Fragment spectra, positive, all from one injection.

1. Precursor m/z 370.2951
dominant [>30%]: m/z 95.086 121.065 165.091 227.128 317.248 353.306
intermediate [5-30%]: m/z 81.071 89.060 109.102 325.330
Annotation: Likely formula C21H36O4 ([M+NH4]+, ion C21H40NO4+). (p = 0.94). Retention time: 10.7 min.

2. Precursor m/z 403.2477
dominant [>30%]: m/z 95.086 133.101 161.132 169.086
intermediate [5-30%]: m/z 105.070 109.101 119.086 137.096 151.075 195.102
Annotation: Ion formula C24H35O5+; adduct and structure open. (p = 1.00). Retention time: 10.5 min.

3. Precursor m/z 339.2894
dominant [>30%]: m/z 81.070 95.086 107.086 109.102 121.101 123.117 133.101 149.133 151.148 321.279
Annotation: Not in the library, but it fragments like FA 20:2 offset by +30.0106 = +CH2O. (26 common, 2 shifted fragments) That gives C21H38O3 ([M+H]+). The formula is firmer than the structure. Retention time: 10.8 min.

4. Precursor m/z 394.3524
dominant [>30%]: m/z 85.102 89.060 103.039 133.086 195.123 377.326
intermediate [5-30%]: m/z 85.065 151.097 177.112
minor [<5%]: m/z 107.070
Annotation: Likely formula C21H44O5 ([M+NH4]+, ion C21H48NO5+). (p = 0.98). Retention time: 10.9 min.
Structure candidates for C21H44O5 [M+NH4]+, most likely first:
2-[2-[2-(2-tridecoxyethoxy)ethoxy]ethoxy]ethanol, CCCCCCCCCCCCCOCCOCCOCCOCCO (0.39)
2-[2-[2-[2-(11-methyldodecoxy)ethoxy]ethoxy]ethoxy]ethanol, CC(C)CCCCCCCCCCOCCOCCOCCOCCO (0.11)
CCCCCCCCCC(C)CCOCCOCCOCCOCCO (in silico) (0.03)
other (0.47)

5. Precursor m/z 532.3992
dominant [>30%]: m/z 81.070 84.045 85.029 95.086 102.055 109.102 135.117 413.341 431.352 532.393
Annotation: Unassigned. Retention time: 11.1 min.

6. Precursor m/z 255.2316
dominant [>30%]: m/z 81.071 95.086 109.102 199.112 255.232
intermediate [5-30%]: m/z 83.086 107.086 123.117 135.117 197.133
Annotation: Ion formula C16H31O2+; adduct and structure open. (p = 1.00). Retention time: 10.5 min.

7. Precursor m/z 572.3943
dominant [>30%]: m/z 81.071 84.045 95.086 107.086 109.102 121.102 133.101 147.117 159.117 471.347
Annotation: Ion formula C34H54NO6+; adduct and structure open. (p = 0.97). Retention time: 10.9 min.

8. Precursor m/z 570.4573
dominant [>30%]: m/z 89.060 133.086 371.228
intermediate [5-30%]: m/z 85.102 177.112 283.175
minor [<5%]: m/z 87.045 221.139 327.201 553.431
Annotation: Likely formula C29H60O9 ([M+NH4]+, ion C29H64NO9+). (p = 0.94). Retention time: 11.0 min.
Structure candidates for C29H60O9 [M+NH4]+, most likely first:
CCCCCCCCCCCC(C)OCCOCCOCCOCCOCCOCCOCCOCCO (0.26)
CCCCCCCCCCCCCOCCOCCOCCOCCOCCOCCOCCOCCO (0.14)
CCCCCCCCCCC(CC)OCCOCCOCCOCCOCCOCCOCCOCCO (in silico) (0.04)
CCCCCCC(CCCCCC)OCCOCCOCCOCCOCCOCCOCCOCCO (in silico) (0.03)
other (0.53)

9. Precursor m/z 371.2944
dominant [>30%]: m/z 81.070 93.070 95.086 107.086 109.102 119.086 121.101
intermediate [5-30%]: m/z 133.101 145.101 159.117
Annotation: Ion formula C25H39O2+; adduct and structure open. (p = 1.00). Retention time: 11.0 min.

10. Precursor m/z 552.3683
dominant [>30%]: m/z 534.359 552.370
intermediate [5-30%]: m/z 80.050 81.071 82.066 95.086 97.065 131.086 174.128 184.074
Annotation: Formula only (level 4): ion C34H50NO5+; adduct uncertain. Retention time: 10.6 min.

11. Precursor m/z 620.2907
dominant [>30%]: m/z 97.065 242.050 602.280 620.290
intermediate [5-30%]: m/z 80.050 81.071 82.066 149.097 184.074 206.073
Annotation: Level 4: C32H47NO7P2 | [M+H]+. Retention time: 10.7 min.

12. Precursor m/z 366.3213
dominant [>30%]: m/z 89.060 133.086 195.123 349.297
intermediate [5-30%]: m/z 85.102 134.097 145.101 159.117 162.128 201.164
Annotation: Ion formula C19H44NO5+; adduct and structure open. (p = 0.99). Retention time: 10.6 min.

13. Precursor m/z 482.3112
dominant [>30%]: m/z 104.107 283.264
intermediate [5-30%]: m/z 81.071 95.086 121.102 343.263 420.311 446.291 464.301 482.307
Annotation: Tentative composition C26H44NO7+. (p = 0.61). Retention time: 10.5 min.

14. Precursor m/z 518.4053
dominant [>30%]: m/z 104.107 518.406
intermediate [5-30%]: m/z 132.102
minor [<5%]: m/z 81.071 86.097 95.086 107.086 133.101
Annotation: Ion formula C28H56NO7+; adduct and structure open. (p = 0.98). Retention time: 10.8 min.

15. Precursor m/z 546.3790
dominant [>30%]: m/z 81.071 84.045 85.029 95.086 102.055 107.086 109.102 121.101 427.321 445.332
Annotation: Ion formula C32H52NO6+; adduct and structure open. (p = 0.98). Retention time: 11.1 min.

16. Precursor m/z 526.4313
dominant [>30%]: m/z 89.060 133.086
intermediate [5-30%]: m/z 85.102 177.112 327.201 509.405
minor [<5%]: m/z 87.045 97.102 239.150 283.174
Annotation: Likely formula C27H56O8 ([M+NH4]+, ion C27H60NO8+). (p = 0.98). Retention time: 11.0 min.
Structure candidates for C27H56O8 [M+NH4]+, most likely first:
CCCCCCCCCCCCCOCCOCCOCCOCCOCCOCCOCCO (0.19)
CCCCCCCCCCCC(C)OCCOCCOCCOCCOCCOCCOCCO (in silico) (0.10)
other (0.71)

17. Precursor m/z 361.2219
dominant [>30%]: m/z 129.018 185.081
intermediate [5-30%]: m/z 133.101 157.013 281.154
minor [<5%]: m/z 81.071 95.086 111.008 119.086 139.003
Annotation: Tributyl citrate, CCCCOC(=O)CC(O)(CC(=O)OCCCC)C(=O)OCCCC or a close isomer (C18H32O7, [M+H]+). (p = 0.98). Retention time: 10.8 min.
Structure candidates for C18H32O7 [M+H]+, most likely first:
Tributyl citrate, CCCCOC(=O)CC(O)(CC(=O)OCCCC)C(=O)OCCCC (0.29)
tris(2-methylpropyl) 2-hydroxypropane-1,2,3-tricarboxylate, CC(C)COC(=O)CC(O)(CC(=O)OCC(C)C)C(=O)OCC(C)C (0.04)
other (0.67)

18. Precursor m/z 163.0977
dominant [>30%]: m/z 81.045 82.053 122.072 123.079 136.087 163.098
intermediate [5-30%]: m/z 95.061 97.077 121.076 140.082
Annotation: Ion formula C8H11N4+; adduct and structure open. (p = 1.00). Retention time: 11.1 min.

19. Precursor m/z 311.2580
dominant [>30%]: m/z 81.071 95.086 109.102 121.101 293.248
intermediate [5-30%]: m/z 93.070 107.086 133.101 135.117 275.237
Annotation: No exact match. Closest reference: FA 20:2 ([M+H]+ 309.2788), shifted by +1.9793 (+O -CH2). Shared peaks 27, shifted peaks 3. So [M+H]+ of C19H34O3. The link is tentative. Retention time: 10.7 min.

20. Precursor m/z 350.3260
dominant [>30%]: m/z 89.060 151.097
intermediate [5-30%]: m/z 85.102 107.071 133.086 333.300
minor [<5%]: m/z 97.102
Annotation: Likely formula C19H40O4 ([M+NH4]+, ion C19H44NO4+). (p = 0.98). Retention time: 11.1 min.
Structure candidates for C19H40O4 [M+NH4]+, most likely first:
2-[2-(2-tridecoxyethoxy)ethoxy]ethanol, CCCCCCCCCCCCCOCCOCCOCCO (0.53)
other (0.47)

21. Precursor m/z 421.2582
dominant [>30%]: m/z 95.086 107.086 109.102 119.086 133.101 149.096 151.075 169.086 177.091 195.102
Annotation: Ion formula C24H37O6+; adduct and structure open. (p = 1.00). Retention time: 10.5 min.

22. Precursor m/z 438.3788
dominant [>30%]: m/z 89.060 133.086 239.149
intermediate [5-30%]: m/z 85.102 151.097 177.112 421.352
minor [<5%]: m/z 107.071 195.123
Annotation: Likely formula C23H48O6 ([M+NH4]+, ion C23H52NO6+). (p = 0.95). Retention time: 11.0 min.
Structure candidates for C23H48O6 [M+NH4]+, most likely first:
2-[2-[2-[2-(2-tridecoxyethoxy)ethoxy]ethoxy]ethoxy]ethanol, CCCCCCCCCCCCCOCCOCCOCCOCCOCCO (0.22)
CCCCCCCCCCCC(C)OCCOCCOCCOCCOCCO (in silico) (0.05)
other (0.73)

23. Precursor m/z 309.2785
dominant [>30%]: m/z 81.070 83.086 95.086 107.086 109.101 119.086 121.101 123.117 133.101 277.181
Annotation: Likely formula C20H36O2 ([M+H]+, ion C20H37O2+). (p = 0.88). Retention time: 10.5 min.

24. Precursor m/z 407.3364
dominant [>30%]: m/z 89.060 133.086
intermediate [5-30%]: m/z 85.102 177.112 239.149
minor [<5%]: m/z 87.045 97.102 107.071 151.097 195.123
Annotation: Formula C22H46O6, ion [M+H]+. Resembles Laureth-5 (CCCCCCCCCCCCOCCOCCOCCOCCOCCO) but not peak for peak; possibly an isomer. Chain, branch and double-bond positions are not determined. Retention time: 10.9 min.

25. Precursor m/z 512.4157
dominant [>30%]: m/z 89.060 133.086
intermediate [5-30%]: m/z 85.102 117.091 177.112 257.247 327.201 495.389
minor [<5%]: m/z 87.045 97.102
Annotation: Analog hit: Polidocanol | CCCCCCCCCCCCOCCOCCOCCOCCOCCOCCOCCOCCOCCO | [M+NH4]+ | delta -88.0524 | -C4H8O2. 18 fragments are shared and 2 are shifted. Likely C26H54O8, observed as [M+NH4]+. The link is tentative. Retention time: 10.8 min.

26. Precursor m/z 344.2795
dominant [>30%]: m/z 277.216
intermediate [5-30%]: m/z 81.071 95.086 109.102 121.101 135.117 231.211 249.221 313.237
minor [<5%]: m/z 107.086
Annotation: Ion formula C19H38NO4+; adduct and structure open. (p = 1.00). Retention time: 10.7 min.

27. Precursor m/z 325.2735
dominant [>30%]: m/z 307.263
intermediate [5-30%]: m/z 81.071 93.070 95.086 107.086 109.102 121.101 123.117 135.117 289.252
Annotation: Ion formula C20H37O3+; adduct and structure open. (p = 0.99). Retention time: 10.8 min.

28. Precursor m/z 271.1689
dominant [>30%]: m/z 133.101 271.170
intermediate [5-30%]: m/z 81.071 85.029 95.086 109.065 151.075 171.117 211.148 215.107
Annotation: Ion formula C18H23O2+; adduct and structure open. (p = 1.00). Retention time: 10.5 min.

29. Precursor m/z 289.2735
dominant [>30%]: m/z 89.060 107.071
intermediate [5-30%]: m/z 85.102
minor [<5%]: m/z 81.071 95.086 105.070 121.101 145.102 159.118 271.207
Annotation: Likely formula C17H36O3 ([M+H]+, ion C17H37O3+). (p = 0.97). Retention time: 11.1 min.

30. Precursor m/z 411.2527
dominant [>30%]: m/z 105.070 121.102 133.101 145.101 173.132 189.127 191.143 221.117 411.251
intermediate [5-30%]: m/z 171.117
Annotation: Ion formula C26H35O4+; adduct and structure open. (p = 0.94). Retention time: 10.5 min.

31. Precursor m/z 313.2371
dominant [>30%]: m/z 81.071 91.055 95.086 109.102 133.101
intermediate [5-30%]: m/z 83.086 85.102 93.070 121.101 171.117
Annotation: Likely formula C18H32O4 ([M+H]+, ion C18H33O4+). (p = 0.78). Retention time: 10.7 min.

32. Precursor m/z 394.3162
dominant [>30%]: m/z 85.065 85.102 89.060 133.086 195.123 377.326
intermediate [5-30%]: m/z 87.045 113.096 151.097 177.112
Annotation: Likely formula C20H40O6 ([M+NH4]+, ion C20H44NO6+). (p = 0.95). Retention time: 10.8 min.

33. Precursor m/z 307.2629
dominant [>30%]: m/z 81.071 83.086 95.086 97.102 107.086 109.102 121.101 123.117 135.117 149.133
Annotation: Ion formula C20H35O2+; adduct and structure open. (p = 1.00). Retention time: 10.9 min.

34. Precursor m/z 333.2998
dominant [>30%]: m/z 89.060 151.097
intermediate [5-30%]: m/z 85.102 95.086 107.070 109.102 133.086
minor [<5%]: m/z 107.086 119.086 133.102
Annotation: Likely formula C19H40O4 ([M+H]+, ion C19H41O4+). (p = 0.98). Retention time: 11.0 min.
Structure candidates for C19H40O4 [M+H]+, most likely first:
2-[2-(2-tridecoxyethoxy)ethoxy]ethanol, CCCCCCCCCCCCCOCCOCCOCCO (0.51)
other (0.49)

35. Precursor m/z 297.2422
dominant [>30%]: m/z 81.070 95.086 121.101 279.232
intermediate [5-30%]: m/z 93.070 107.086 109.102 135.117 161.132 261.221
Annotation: Ion formula C18H33O3+; adduct and structure open. (p = 1.00). Retention time: 10.5 min.

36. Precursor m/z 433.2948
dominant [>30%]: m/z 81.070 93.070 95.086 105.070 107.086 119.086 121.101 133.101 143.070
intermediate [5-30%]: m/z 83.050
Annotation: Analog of 5-[5-(acetyloxymethyl)-1,2,4a-trimethyl-7-oxo-3,4,8,8a-tetrahydro-2H-naphthalen-1-yl]-3-methylpentanoic acid (CC(=O)OCC1=CC(=O)CC2C1(C)CCC(C)C2(C)CCC(C)CC(=O)O); mass difference +54.0470, +C4H6. (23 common, 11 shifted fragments) Ion C26H41O5+, neutral C26H40O5. Treat the relationship as a lead only. Retention time: 10.8 min.

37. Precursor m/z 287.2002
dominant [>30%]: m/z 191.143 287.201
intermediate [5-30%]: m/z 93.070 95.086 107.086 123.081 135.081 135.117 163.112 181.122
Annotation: Ion formula C19H27O2+; adduct and structure open. (p = 1.00). Retention time: 10.9 min.

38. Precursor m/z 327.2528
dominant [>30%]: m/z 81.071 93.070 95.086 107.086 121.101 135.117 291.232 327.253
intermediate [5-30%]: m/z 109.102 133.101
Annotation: Ion formula C19H35O4+; adduct and structure open. (p = 1.00). Retention time: 10.5 min.

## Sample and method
Source given for the study: environmental samples
Instrument: Q Exactive
Preparation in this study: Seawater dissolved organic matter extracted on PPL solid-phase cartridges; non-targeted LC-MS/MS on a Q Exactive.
Extract: PPL solid-phase extraction
Setting: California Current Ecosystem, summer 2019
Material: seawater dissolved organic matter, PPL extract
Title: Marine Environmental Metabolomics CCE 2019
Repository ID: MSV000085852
